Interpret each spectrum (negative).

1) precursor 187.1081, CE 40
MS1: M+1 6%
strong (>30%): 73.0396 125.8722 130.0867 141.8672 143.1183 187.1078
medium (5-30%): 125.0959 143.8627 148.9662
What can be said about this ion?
Likely formula C8H16N2O3 ([M-H]-, ion C8H15N2O3-). Likely class: Carboxylic acids and derivatives. (p = 0.98). RT = 166 s.
Structure candidates for C8H16N2O3 [M-H]-, most likely first: Gly-Leu, CC(C)CC(NC(=O)CN)C(=O)O, p=38%; Gly-Ile, CCC(C)C(NC(=O)CN)C(=O)O, p=4%; something else, p=58%
Peak formulas, by exact mass: 73.0396 C2H5N2O-; 130.0867 C6H12NO2- loss of C2H3NO; 143.1183 C7H15N2O- loss of CO2; 187.1078 precursor

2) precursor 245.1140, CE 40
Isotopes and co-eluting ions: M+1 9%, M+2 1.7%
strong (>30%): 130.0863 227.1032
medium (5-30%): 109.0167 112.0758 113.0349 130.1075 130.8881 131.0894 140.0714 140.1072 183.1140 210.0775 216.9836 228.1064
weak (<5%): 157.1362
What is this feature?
Likely formula C10H18N2O5 ([M-H]-, ion C10H17N2O5-). Likely class: Carboxylic acids and derivatives. (p = 0.99). RT = 167 s.
Structure candidates for C10H18N2O5 [M-H]-, most likely first: aspartylleucine, CC(C)CC(NC(=O)C(N)CC(=O)O)C(=O)O, p=16%; Asp-Ile, CCC(C)C(NC(=O)C(N)CC(=O)O)C(=O)O, p=14%; something else, p=70%
Peak formulas, by exact mass: 112.0758 C6H10NO-; 113.0349 C4H5N2O2-; 130.0863 C6H12NO2-; 140.0714 C7H10NO2-; 140.1072 C8H14NO-; 227.1032 C10H15N2O4- loss of H2O

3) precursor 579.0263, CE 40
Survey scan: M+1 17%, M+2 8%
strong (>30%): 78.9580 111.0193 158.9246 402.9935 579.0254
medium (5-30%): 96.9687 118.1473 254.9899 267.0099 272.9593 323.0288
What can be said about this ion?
Putatively Uridine 5'-diphosphoglucuronic acid (C15H22N2O18P2, [M-H]-): O=C(O)C1OC(OP(=O)(O)OP(=O)(O)OCC2OC(n3ccc(O)nc3=O)C(O)C2O)C(O)C(O)C1O Stereochemistry is not determined. Class: Nucleosides, nucleotides, and analogues / Pyrimidine nucleotides. RT = 166 s.
Peak formulas, by exact mass: 78.9580 O3P-; 96.9687 H2O4P-; 111.0193 C4H3N2O2-; 254.9899 C6H8O9P-; 323.0288 C7H17O10P2-; 402.9935 C9H13N2O12P2-; 579.0254 precursor

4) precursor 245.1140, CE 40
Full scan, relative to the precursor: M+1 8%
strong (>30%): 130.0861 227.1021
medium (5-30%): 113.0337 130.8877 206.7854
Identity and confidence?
Likely formula C10H18N2O5 ([M-H]-, ion C10H17N2O5-). Likely class: Carboxylic acids and derivatives. (p = 0.96). RT = 163 s.
Structure candidates for C10H18N2O5 [M-H]-, most likely first: Asp-Ile, CCC(C)C(NC(=O)C(N)CC(=O)O)C(=O)O, p=11%; aspartylleucine, CC(C)CC(NC(=O)C(N)CC(=O)O)C(=O)O, p=11%; something else, p=78%
Peak formulas, by exact mass: 130.0861 C6H12NO2-; 227.1021 C10H15N2O4- loss of H2O

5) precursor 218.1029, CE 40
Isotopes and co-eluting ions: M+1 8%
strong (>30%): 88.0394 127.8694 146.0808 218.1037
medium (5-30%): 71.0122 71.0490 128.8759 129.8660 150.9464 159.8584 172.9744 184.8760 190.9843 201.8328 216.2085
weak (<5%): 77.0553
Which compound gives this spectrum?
[M-H]- of C9H17NO5: pantothenic acid, CC(C)(CO)C(O)C(=O)NCCC(=O)O. Likely class: Organooxygen compounds. (p = 0.94). RT = 164 s.
Structure candidates for C9H17NO5 [M-H]-, most likely first: pantothenic acid, CC(C)(CO)C(O)C(=O)NCCC(=O)O, p=94%; something else, p=6%
Peak formulas, by exact mass: 71.0490 C4H7O-; 88.0394 C3H6NO2-; 146.0808 C6H12NO3- loss of C3H4O2; 218.1037 precursor

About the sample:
Species: Homo sapiens
Instrument: Thermo Q Exactive HF-X Orbitrap
Sample: material: gastric cancer cells; method: negative ion mode; genotype: ESRP1 knockdown (shRNA); strain: SNU-668 Erastin-resistant; sample source: siESRP1_5; treatment: Knockout
Dataset: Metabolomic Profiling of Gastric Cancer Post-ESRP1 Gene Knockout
